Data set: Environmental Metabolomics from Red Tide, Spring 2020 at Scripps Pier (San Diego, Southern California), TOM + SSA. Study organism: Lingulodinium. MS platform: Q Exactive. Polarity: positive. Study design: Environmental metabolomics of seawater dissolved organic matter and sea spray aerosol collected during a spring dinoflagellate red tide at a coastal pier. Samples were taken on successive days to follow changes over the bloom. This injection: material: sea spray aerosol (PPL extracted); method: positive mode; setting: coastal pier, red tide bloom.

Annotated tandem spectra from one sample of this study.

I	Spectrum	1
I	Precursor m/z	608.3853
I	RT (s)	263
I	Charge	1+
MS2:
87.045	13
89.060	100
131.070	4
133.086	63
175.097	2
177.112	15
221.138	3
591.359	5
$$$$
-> [M+NH4]+ of C26H54O14. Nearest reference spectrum HO-PEG13-OH, OCCOCCOCCOCCOCCOCCOCCOCCOCCOCCOCCOCCOCCO; the fit is partial, so an isomer is as likely.
Annotated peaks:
- 221.138 = C10H21O5+
- 177.112 = C8H17O4+
- 89.060 = C4H9O2+
- 87.045 = C4H7O2+

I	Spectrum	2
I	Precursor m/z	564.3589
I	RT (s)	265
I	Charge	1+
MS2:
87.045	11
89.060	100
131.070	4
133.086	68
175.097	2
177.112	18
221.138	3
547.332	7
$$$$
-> dodecaethylene glycol, C24H50O13, [M+NH4]+, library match (level 2). SMILES C(COCCOCCO)OCCOCCOCCOCCOCCOCCOCCOCCOCCO. Belongs to Organic oxygen compounds > Organooxygen compounds.
Annotated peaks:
- 547.332 = C24H51O13+ (NH3 lost)
- 221.138 = C10H21O5+ (piece *CCOCCOCCOCCOCCO)
- 177.112 = C8H17O4+ (piece *CCOCCOCCOCCO)
- 175.097 = C8H15O4+
- 131.070 = C6H11O3+
- 89.060 = C4H9O2+ (piece *CCOCCO)
- 87.045 = C4H7O2+

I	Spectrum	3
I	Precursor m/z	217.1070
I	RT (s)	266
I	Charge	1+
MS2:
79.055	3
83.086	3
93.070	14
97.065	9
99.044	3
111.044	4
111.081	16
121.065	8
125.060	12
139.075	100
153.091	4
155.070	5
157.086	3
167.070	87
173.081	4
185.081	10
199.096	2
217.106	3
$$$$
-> Composition C10H17O5+; not identified further. (p = 1.00).
Annotated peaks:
- 217.106 = precursor
- 185.081 = C9H13O4+ (CH4O lost)
- 167.070 = C9H11O3+ (CH6O2 lost)
- 155.070 = C8H11O3+ (C2H6O2 lost)
- 139.075 = C8H11O2+ (C2H6O3 lost)
- 125.060 = C7H9O2+ (C3H8O3 lost)
- 121.065 = C8H9O+ (C2H8O4 lost)
- 111.081 = C7H11O+ (C3H6O4 lost)
- 111.044 = C6H7O2+ (C4H10O3 lost)
- 97.065 = C6H9O+ (C4H8O4 lost)
- 93.070 = C7H9+ (C3H8O5 lost)

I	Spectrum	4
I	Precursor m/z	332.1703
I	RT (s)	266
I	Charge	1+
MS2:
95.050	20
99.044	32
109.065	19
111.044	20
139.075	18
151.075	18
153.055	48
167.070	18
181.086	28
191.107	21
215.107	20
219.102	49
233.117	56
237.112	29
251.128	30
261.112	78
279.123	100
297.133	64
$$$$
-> Likely formula C15H22O7 ([M+NH4]+, ion C15H26NO7+). (p = 0.94).
Annotated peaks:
- 297.133 = C15H21O6+ (H2O + NH3 lost)
- 279.123 = C15H19O5+ (2 H2O + NH3 lost)
- 261.112 = C15H17O4+ (H9NO3 lost)
- 251.128 = C14H19O4+ (CH7NO3 lost)
- 237.112 = C13H17O4+ (C2H9NO3 lost)
- 233.117 = C14H17O3+ (CH9NO4 lost)
- 219.102 = C13H15O3+ (C2H11NO4 lost)
- 215.107 = C14H15O2+ (CH11NO5 lost)
- 191.107 = C12H15O2+ (C3H11NO5 lost)
- 181.086 = C10H13O3+ (C5H13NO4 lost)
- 167.070 = C9H11O3+ (C6H15NO4 lost)
- 153.055 = C8H9O3+ (C7H17NO4 lost)
- 151.075 = C9H11O2+ (C6H15NO5 lost)
- 139.075 = C8H11O2+ (C7H15NO5 lost)
- 111.044 = C6H7O2+
- 109.065 = C7H9O+
- 99.044 = C5H7O2+
- 95.050 = C6H7O+

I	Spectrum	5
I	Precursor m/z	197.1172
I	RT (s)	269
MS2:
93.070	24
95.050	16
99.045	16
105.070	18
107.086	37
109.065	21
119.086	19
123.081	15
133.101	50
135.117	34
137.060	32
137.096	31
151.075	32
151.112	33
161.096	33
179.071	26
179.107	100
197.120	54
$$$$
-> Unknown.

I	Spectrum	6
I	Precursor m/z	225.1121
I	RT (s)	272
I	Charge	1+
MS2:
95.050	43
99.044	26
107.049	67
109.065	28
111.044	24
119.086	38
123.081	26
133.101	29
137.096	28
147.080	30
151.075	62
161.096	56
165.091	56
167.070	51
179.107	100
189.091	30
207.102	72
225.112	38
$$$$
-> Composition C12H17O4+; not identified further. (p = 1.00).
Annotated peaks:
- 225.112 = precursor
- 207.102 = C12H15O3+ (H2O lost)
- 189.091 = C12H13O2+ (2 H2O lost)
- 179.107 = C11H15O2+ (CH2O2 lost)
- 167.070 = C9H11O3+ (C3H6O lost)
- 165.091 = C10H13O2+ (C2H4O2 lost)
- 161.096 = C11H13O+ (CH2O2 + H2O lost)
- 151.075 = C9H11O2+ (C3H6O2 lost)
- 147.080 = C10H11O+ (C2H6O3 lost)
- 137.096 = C9H13O+ (C3H4O3 lost)
- 119.086 = C9H11+ (C3H6O4 lost)
- 111.044 = C6H7O2+ (C6H10O2 lost)
- 109.065 = C7H9O+ (C5H8O3 lost)
- 107.049 = C7H7O+ (C5H10O3 lost)
- 99.044 = C5H7O2+ (C7H10O2 lost)
- 95.050 = C6H7O+ (C6H10O3 lost)

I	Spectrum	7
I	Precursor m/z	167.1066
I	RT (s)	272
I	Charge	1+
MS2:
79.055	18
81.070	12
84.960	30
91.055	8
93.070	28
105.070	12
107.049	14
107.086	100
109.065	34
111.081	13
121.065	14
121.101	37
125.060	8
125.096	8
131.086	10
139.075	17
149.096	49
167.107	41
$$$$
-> Composition C10H15O2+; not identified further. (p = 1.00).
Annotated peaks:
- 167.107 = precursor
- 139.075 = C8H11O2+ (C2H4 lost)
- 131.086 = C10H11+ (2 H2O lost)
- 125.096 = C8H13O+ (C2H2O lost)
- 125.060 = C7H9O2+ (C3H6 lost)
- 121.065 = C8H9O+ (C2H6O lost)
- 111.081 = C7H11O+ (C3H4O lost)
- 109.065 = C7H9O+ (C3H6O lost)
- 107.086 = C8H11+ (C2H4O2 lost)
- 107.049 = C7H7O+ (C3H8O lost)
- 105.070 = C8H9+ (C2H6O2 lost)
- 93.070 = C7H9+ (C3H6O2 lost)
- 91.055 = C7H7+ (C3H8O2 lost)
- 81.070 = C6H9+ (C4H6O2 lost)
- 79.055 = C6H7+ (C4H8O2 lost)

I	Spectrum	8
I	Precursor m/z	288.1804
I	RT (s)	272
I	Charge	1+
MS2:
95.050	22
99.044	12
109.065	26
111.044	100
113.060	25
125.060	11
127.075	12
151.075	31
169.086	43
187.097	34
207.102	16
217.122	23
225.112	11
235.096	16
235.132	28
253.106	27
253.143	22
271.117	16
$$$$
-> Likely formula C14H22O5 ([M+NH4]+, ion C14H26NO5+). (p = 0.98).
Annotated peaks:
- 235.132 = C14H19O3+ (2 H2O + NH3 lost)
- 225.112 = C12H17O4+ (C2H9NO lost)
- 217.122 = C14H17O2+ (H9NO3 lost)
- 207.102 = C12H15O3+ (C2H11NO2 lost)
- 187.097 = C9H15O4+ (C5H11NO lost)
- 169.086 = C9H13O3+ (C5H13NO2 lost)
- 151.075 = C9H11O2+ (C5H15NO3 lost)
- 127.075 = C7H11O2+ (C7H15NO3 lost)
- 125.060 = C7H9O2+ (C7H17NO3 lost)
- 113.060 = C6H9O2+ (C8H17NO3 lost)
- 111.044 = C6H7O2+ (C8H19NO3 lost)
- 109.065 = C7H9O+ (C7H17NO4 lost)
- 99.044 = C5H7O2+ (C9H19NO3 lost)
- 95.050 = C6H7O+ (C8H19NO4 lost)
